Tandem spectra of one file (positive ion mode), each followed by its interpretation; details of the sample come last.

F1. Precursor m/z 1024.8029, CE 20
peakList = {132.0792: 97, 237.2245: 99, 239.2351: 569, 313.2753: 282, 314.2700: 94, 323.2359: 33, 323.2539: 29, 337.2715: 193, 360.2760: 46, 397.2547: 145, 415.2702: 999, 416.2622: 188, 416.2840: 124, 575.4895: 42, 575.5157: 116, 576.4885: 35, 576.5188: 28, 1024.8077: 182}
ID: Likely formula C59H106O12 ([M+NH4]+, ion C59H110NO12+). Likely class: Organooxygen compounds. Observed at 6.5 min.
Ranked candidates for C59H106O12 [M+NH4]+: CCCCCC=CCC=CCCCCCCCC(=O)OCC(COC1OC(C(=O)O)C(O)C(O)C1OC(=O)CCCCCCCCCCCCCCC)OC(=O)CCCCCCCCCCCCCCC (0.30) | other (0.70)
Fragment ions: 1024.8077 precursor | 575.4895 C33H67O7+ | 416.2840 C25H38NO4+ | 415.2702 C22H39O7+ | 360.2760 C19H38NO5+ | 337.2715 C21H37O3+ | 314.2700 C18H36NO3+ | 313.2753 C19H37O3+ | 239.2351 C16H31O+

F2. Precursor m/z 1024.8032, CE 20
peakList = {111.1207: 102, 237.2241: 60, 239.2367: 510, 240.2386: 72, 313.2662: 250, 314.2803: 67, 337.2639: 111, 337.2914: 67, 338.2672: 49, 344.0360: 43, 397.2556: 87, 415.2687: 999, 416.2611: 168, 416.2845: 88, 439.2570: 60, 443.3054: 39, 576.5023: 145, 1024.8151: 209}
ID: Likely formula C59H106O12 ([M+NH4]+, ion C59H110NO12+). Likely class: Organooxygen compounds. Observed at 6.5 min.
Ranked candidates for C59H106O12 [M+NH4]+: CCCCCC=CCC=CCCCCCCCC(=O)OCC(COC1OC(C(=O)O)C(O)C(O)C1OC(=O)CCCCCCCCCCCCCCC)OC(=O)CCCCCCCCCCCCCCC (0.44) | other (0.56)
Fragment ions: 576.5023 C36H66NO4+ | 415.2687 C22H39O7+ | 337.2914 C25H37+ | 239.2367 C16H31O+

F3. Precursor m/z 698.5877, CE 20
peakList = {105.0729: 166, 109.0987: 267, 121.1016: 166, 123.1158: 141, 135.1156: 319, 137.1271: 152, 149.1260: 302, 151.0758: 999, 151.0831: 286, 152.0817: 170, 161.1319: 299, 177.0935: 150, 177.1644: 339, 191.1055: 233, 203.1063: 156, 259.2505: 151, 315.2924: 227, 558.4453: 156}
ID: No confident match or formula. Observed at 7.1 min.

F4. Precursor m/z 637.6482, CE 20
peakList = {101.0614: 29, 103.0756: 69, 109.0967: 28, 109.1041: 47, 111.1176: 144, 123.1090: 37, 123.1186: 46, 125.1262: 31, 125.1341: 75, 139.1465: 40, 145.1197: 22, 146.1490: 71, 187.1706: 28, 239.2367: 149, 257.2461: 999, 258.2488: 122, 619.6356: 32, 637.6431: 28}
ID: Best formula C42H84O3 as [M+H]+; not identified further. Observed at 7.4 min.
Fragment ions: 637.6431 precursor | 257.2461 C16H33O2+ | 239.2367 C16H31O+ | 139.1465 C10H19+ | 125.1341 C9H17+ | 123.1186 C9H15+ | 111.1176 C8H15+ | 103.0756 C5H11O2+

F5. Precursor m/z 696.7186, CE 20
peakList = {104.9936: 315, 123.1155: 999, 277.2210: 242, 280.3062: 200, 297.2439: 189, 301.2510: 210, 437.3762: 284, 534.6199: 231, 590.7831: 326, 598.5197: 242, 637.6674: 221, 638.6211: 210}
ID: Not annotated. Observed at 7.4 min.

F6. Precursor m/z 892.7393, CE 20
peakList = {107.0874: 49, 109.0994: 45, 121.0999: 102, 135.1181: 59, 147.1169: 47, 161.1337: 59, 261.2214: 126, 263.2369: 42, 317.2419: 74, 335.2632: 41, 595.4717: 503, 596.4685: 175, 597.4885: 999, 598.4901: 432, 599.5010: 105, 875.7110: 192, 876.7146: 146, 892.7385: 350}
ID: [M+NH4]+ of TG 54:8, C57H94O6 (rule-based lipid annotation). Sum composition; the individual chains are not resolved. Observed at 7.5 min.
Fragment ions: 892.7385 precursor | 876.7146 C56H94NO6+ loss of CH4 | 875.7110 C57H95O6+ loss of NH3 | 599.5010 C39H67O4+ | 597.4885 C39H65O4+ | 596.4685 C38H62NO4+ | 595.4717 C39H63O4+ | 263.2369 C18H31O+ | 261.2214 C18H29O+ | 161.1337 C12H17+ | 147.1169 C11H15+ | 135.1181 C10H15+ | 121.0999 C9H13+ | 109.0994 C8H13+

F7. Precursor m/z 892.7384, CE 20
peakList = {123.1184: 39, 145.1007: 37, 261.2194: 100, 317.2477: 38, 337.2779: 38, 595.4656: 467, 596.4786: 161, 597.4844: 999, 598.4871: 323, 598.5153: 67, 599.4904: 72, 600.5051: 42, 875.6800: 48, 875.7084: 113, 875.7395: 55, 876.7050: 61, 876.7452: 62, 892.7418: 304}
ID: Composition C57H98NO6+; not identified further. Likely class: Glycerolipids. Observed at 7.5 min.
Fragment ions: 892.7418 precursor | 876.7050 C56H94NO6+ loss of CH4 | 875.7084 C57H95O6+ loss of NH3 | 600.5051 C38H66NO4+ | 598.5153 C39H68NO3+ | 597.4844 C39H65O4+ | 595.4656 C39H63O4+ | 261.2194 C18H29O+

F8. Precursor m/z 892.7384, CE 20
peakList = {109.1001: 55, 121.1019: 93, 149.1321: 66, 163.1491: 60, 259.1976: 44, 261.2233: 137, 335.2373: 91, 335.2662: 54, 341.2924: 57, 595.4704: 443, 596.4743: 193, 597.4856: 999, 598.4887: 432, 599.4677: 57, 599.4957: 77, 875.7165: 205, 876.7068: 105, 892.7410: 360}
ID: Composition C57H98NO6+; not identified further. Likely class: Glycerolipids. Observed at 7.5 min.
Fragment ions: 892.7410 precursor | 876.7068 C56H94NO6+ loss of CH4 | 875.7165 C57H95O6+ loss of NH3 | 599.4677 C38H63O5+ | 597.4856 C39H65O4+ | 595.4704 C39H63O4+ | 335.2373 C24H31O+ | 261.2233 C18H29O+ | 163.1491 C12H19+ | 149.1321 C11H17+ | 121.1019 C9H13+ | 109.1001 C8H13+

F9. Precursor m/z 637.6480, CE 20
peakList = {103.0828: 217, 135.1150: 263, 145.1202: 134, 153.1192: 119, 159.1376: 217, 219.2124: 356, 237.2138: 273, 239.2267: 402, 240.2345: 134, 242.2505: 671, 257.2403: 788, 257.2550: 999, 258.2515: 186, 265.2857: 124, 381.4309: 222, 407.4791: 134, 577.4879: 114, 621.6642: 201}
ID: Not annotated. Observed at 7.5 min.

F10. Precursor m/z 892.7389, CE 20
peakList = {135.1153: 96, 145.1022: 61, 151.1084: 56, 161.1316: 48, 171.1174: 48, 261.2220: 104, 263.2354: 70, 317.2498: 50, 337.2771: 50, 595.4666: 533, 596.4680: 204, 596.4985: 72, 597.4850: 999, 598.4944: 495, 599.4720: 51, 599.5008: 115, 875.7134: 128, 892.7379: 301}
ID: Composition C57H98NO6+; not identified further. Likely class: Glycerolipids. Observed at 7.5 min.
Fragment ions: 892.7379 precursor | 875.7134 C57H95O6+ loss of NH3 | 599.5008 C39H67O4+ | 599.4720 C38H63O5+ | 597.4850 C39H65O4+ | 596.4985 C39H66NO3+ | 595.4666 C39H63O4+ | 317.2498 C21H33O2+ | 263.2354 C18H31O+ | 261.2220 C18H29O+ | 171.1174 C13H15+ | 161.1316 C12H17+ | 145.1022 C11H13+ | 135.1153 C10H15+

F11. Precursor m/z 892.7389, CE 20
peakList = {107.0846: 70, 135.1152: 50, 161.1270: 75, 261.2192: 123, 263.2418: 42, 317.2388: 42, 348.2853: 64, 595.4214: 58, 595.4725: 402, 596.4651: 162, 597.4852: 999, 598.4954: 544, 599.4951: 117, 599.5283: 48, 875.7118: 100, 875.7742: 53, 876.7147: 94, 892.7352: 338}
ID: [M+NH4]+ of TG 54:8, C57H94O6 (rule-based lipid annotation). Observed at 7.5 min.
Fragment ions: 892.7352 precursor | 876.7147 C56H94NO6+ loss of CH4 | 875.7118 C57H95O6+ loss of NH3 | 599.5283 C36H71O6+ | 597.4852 C39H65O4+ | 596.4651 C38H62NO4+ | 595.4725 C39H63O4+ | 261.2192 C18H29O+ | 135.1152 C10H15+ | 107.0846 C8H11+

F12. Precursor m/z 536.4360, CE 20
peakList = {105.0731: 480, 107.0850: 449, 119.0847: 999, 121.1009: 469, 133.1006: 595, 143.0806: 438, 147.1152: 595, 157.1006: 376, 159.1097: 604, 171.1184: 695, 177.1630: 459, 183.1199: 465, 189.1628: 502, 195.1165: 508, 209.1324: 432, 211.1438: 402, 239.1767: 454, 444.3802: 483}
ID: Not annotated. Observed at 7.6 min.

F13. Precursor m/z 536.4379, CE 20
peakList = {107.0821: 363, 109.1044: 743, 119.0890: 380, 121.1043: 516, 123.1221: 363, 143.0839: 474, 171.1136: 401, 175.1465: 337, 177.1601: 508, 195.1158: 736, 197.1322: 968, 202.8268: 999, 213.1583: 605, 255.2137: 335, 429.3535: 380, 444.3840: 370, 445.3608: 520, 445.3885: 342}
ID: No annotation. Observed at 7.6 min.

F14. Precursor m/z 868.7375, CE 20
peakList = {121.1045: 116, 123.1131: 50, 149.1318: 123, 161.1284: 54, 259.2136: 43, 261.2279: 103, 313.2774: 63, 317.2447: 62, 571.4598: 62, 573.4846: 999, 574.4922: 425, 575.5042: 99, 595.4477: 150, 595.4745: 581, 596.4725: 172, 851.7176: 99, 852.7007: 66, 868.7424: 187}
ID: Level 3: TG 52:6 | C55H94O6 | [M+NH4]+. Observed at 7.7 min.
Fragment ions: 868.7424 precursor | 852.7007 C54H94NO6+ loss of CH4 | 851.7176 C55H95O6+ loss of NH3 | 596.4725 C38H62NO4+ | 595.4745 C39H63O4+ | 575.5042 C37H67O4+ | 573.4846 C37H65O4+ | 317.2447 C21H33O2+ | 149.1318 C11H17+

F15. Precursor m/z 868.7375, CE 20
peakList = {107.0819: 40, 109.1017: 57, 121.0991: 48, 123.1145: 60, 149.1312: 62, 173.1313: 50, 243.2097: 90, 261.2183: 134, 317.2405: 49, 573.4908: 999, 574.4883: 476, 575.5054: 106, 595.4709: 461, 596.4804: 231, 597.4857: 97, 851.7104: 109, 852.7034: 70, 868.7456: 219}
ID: Composition C55H98NO6+; not identified further. Likely class: Glycerolipids. Observed at 7.7 min.
Fragment ions: 868.7456 precursor | 852.7034 C54H94NO6+ loss of CH4 | 851.7104 C55H95O6+ loss of NH3 | 595.4709 C39H63O4+ | 575.5054 C37H67O4+ | 574.4883 C36H64NO4+ | 573.4908 C37H65O4+ | 243.2097 C18H27+ | 173.1313 C13H17+ | 149.1312 C11H17+ | 109.1017 C8H13+

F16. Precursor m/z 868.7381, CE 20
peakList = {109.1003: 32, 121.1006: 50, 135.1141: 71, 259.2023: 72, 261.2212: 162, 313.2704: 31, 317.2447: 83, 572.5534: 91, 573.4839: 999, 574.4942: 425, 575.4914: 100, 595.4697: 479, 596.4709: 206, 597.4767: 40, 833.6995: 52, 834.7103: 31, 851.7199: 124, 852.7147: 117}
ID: Composition C55H98NO6+; not identified further. Likely class: Glycerolipids. Observed at 7.7 min.
Fragment ions: 852.7147 C54H94NO6+ loss of CH4 | 851.7199 C55H95O6+ loss of NH3 | 833.6995 C55H93O5+ loss of H2O + NH3 | 595.4697 C39H63O4+ | 573.4839 C37H65O4+ | 317.2447 C21H33O2+ | 261.2212 C18H29O+ | 121.1006 C9H13+

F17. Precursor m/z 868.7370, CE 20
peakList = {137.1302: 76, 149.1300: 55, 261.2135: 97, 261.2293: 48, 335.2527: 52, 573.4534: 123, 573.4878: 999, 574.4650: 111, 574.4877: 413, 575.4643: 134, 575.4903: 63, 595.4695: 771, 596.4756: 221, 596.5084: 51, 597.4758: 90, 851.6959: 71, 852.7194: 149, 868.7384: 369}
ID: Composition C55H98NO6+; not identified further. Likely class: Glycerolipids. Observed at 7.7 min.
Fragment ions: 868.7384 precursor | 596.5084 C39H66NO3+ | 595.4695 C39H63O4+ | 575.4643 C36H63O5+ | 574.4877 C36H64NO4+ | 573.4878 C37H65O4+ | 573.4534 C36H61O5+

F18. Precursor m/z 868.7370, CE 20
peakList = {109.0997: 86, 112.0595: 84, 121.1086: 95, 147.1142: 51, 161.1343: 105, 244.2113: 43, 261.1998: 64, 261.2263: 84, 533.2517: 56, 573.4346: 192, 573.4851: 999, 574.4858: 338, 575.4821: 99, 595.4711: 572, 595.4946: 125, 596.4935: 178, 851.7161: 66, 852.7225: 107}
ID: Composition C55H98NO6+; not identified further. Likely class: Glycerolipids. Observed at 7.8 min.
Fragment ions: 851.7161 C55H95O6+ loss of NH3 | 596.4935 C35H66NO6+ | 595.4946 C36H67O6+ | 595.4711 C39H63O4+ | 573.4851 C37H65O4+ | 161.1343 C12H17+ | 109.0997 C8H13+

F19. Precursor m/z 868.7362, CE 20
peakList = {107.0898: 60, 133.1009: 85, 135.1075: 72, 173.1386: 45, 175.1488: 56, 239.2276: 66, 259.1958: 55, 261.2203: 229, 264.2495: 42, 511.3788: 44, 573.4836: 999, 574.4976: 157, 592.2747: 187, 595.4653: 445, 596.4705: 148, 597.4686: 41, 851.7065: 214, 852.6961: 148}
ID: Composition C55H98NO6+; not identified further. Likely class: Glycerolipids. Observed at 7.8 min.
Fragment ions: 851.7065 C55H95O6+ loss of NH3 | 573.4836 C37H65O4+ | 511.3788 C33H51O4+ | 261.2203 C18H29O+ | 175.1488 C13H19+ | 133.1009 C10H13+

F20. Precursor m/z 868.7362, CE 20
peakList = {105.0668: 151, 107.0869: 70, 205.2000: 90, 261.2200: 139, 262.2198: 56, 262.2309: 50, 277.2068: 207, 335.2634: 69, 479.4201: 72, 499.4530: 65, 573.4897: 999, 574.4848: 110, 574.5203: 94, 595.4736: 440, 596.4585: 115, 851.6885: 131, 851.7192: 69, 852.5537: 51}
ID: triacylglycerol; TG 52:6; C55H94O6; [M+NH4]+. Observed at 7.8 min.
Fragment ions: 851.7192 C55H95O6+ loss of NH3 | 595.4736 C39H63O4+ | 574.5203 C37H68NO3+ | 574.4848 C36H64NO4+ | 573.4897 C37H65O4+ | 499.4530 C34H59O2+ | 479.4201 C34H55O+ | 261.2200 C18H29O+ | 107.0869 C8H11+

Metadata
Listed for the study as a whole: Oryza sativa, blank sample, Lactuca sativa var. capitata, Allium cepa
MS platform: Waters Xevo G2 Q-Tof
Sample metadata: organism: Citrullus lanatus subsp. Vulgaris; tissue: pericarp
Title: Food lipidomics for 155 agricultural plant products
